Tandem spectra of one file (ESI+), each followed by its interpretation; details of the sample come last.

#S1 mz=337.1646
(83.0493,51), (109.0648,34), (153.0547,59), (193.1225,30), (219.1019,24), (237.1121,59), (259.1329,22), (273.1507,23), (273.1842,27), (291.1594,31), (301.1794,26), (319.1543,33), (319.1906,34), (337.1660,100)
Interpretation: C18H25O6+; most likely C18H24O6 as [M+H]+. No structure assigned. Estimated probability 0.85. Eluted at 489 s.
Fragment ions: 337.1660 = C18H25O6+ (precursor) | 319.1543 = C18H23O5+ (loss of H2O) | 291.1594 = C17H23O4+ (loss of CH2O2) | 259.1329 = C16H19O3+ (loss of C2H6O3) | 237.1121 = C13H17O4+ | 219.1019 = C13H15O3+ | 193.1225 = C12H17O2+ | 153.0547 = C8H9O3+ | 109.0648 = C7H9O+ | 83.0493 = C5H7O+

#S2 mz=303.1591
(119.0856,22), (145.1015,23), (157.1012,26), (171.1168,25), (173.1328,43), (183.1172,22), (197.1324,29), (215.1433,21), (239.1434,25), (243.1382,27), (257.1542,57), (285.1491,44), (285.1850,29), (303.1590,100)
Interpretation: Composition C18H23O4+; not identified further. Estimated probability 1.00. Eluted at 490 s.
Fragment ions: 303.1590 = C18H23O4+ (precursor) | 285.1491 = C18H21O3+ (loss of H2O) | 257.1542 = C17H21O2+ (loss of CH2O2) | 243.1382 = C16H19O2+ (loss of C2H4O2) | 239.1434 = C17H19O+ (loss of CH2O2 + H2O) | 215.1433 = C15H19O+ (loss of C3H4O3) | 197.1324 = C15H17+ | 183.1172 = C14H15+ | 173.1328 = C13H17+ | 171.1168 = C13H15+ | 157.1012 = C12H13+ | 145.1015 = C11H13+ | 119.0856 = C9H11+

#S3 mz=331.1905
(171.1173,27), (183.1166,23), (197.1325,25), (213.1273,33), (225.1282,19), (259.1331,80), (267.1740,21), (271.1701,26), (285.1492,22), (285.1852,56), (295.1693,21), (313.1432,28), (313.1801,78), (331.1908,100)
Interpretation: Composition C20H27O4+; not identified further. Estimated probability 1.00. Eluted at 490 s.
Fragment ions: 331.1908 = C20H27O4+ (precursor) | 313.1801 = C20H25O3+ (loss of H2O) | 295.1693 = C20H23O2+ (loss of 2 H2O) | 285.1852 = C19H25O2+ (loss of CH2O2) | 285.1492 = C18H21O3+ (loss of C2H6O) | 271.1701 = C18H23O2+ (loss of C2H4O2) | 267.1740 = C19H23O+ (loss of CH2O2 + H2O) | 259.1331 = C16H19O3+ (loss of C4H8O) | 225.1282 = C16H17O+ | 213.1273 = C15H17O+ | 197.1325 = C15H17+ | 183.1166 = C14H15+ | 171.1173 = C13H15+

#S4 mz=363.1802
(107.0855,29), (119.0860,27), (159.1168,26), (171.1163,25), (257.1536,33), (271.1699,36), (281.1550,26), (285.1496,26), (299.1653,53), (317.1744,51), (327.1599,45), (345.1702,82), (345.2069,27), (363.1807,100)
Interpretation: C20H27O6+; most likely C20H26O6 as [M+H]+. No structure assigned. Estimated probability 0.92. Eluted at 491 s.
Fragment ions: 363.1807 = C20H27O6+ (precursor) | 345.1702 = C20H25O5+ (loss of H2O) | 327.1599 = C20H23O4+ (loss of 2 H2O) | 317.1744 = C19H25O4+ (loss of CH2O2) | 285.1496 = C18H21O3+ (loss of C2H6O3) | 271.1699 = C18H23O2+ (loss of C2H4O4) | 257.1536 = C17H21O2+ | 171.1163 = C13H15+ | 159.1168 = C12H15+ | 119.0860 = C9H11+ | 107.0855 = C8H11+

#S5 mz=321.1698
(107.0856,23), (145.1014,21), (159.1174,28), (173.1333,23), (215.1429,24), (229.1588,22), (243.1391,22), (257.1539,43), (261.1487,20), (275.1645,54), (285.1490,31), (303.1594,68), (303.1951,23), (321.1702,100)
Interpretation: C18H25O5+; most likely C18H24O5 as [M+H]+. No structure assigned. Estimated probability 0.90. Eluted at 492 s.
Fragment ions: 321.1702 = C18H25O5+ (precursor) | 303.1594 = C18H23O4+ (loss of H2O) | 285.1490 = C18H21O3+ (loss of 2 H2O) | 275.1645 = C17H23O3+ (loss of CH2O2) | 261.1487 = C16H21O3+ (loss of C2H4O2) | 257.1539 = C17H21O2+ (loss of CH2O2 + H2O) | 229.1588 = C16H21O+ (loss of C2H4O4) | 215.1429 = C15H19O+ | 173.1333 = C13H17+ | 159.1174 = C12H15+ | 145.1014 = C11H13+ | 107.0856 = C8H11+

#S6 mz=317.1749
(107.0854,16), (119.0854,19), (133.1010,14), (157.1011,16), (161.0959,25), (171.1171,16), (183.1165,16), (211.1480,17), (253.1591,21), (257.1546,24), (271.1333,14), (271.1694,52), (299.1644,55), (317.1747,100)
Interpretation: Composition C19H25O4+; not identified further. Estimated probability 1.00. Eluted at 492 s.
Fragment ions: 317.1747 = C19H25O4+ (precursor) | 299.1644 = C19H23O3+ (loss of H2O) | 271.1694 = C18H23O2+ (loss of CH2O2) | 271.1333 = C17H19O3+ (loss of C2H6O) | 257.1546 = C17H21O2+ (loss of C2H4O2) | 253.1591 = C18H21O+ (loss of CH2O2 + H2O) | 211.1480 = C16H19+ | 183.1165 = C14H15+ | 171.1171 = C13H15+ | 161.0959 = C11H13O+ | 157.1011 = C12H13+ | 133.1010 = C10H13+ | 119.0854 = C9H11+ | 107.0854 = C8H11+

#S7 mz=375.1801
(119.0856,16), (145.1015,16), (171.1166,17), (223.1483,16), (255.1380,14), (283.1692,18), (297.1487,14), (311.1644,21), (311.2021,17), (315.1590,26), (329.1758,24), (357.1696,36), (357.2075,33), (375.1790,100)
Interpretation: Composition C21H27O6+; not identified further. Estimated probability 1.00. Eluted at 493 s.
Fragment ions: 375.1790 = C21H27O6+ (precursor) | 357.1696 = C21H25O5+ (loss of H2O) | 329.1758 = C20H25O4+ (loss of CH2O2) | 315.1590 = C19H23O4+ (loss of C2H4O2) | 311.1644 = C20H23O3+ (loss of CH2O2 + H2O) | 297.1487 = C19H21O3+ (loss of C2H6O3) | 283.1692 = C19H23O2+ (loss of C2H4O4) | 255.1380 = C17H19O2+ | 223.1483 = C17H19+ | 171.1166 = C13H15+ | 145.1015 = C11H13+ | 119.0856 = C9H11+

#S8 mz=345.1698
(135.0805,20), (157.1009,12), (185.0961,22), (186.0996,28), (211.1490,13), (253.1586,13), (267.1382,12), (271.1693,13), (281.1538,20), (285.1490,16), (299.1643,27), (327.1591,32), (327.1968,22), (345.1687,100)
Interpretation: Composition C20H25O5+; not identified further. Estimated probability 1.00. Eluted at 493 s.
Fragment ions: 345.1687 = C20H25O5+ (precursor) | 327.1591 = C20H23O4+ (loss of H2O) | 299.1643 = C19H23O3+ (loss of CH2O2) | 285.1490 = C18H21O3+ (loss of C2H4O2) | 281.1538 = C19H21O2+ (loss of CH2O2 + H2O) | 271.1693 = C18H23O2+ (loss of C2H2O3) | 267.1382 = C18H19O2+ (loss of C2H6O3) | 253.1586 = C18H21O+ (loss of C2H4O4) | 211.1490 = C16H19+ | 185.0961 = C13H13O+ | 157.1009 = C12H13+ | 135.0805 = C9H11O+

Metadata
Source given for the study: environmental samples
Mass spectrometer: Q Exactive
Sample: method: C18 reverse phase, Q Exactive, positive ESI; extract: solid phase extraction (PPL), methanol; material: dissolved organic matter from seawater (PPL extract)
Title: Lab ETNP 2017 and 2018
Tags: DOM, marine metabolomes
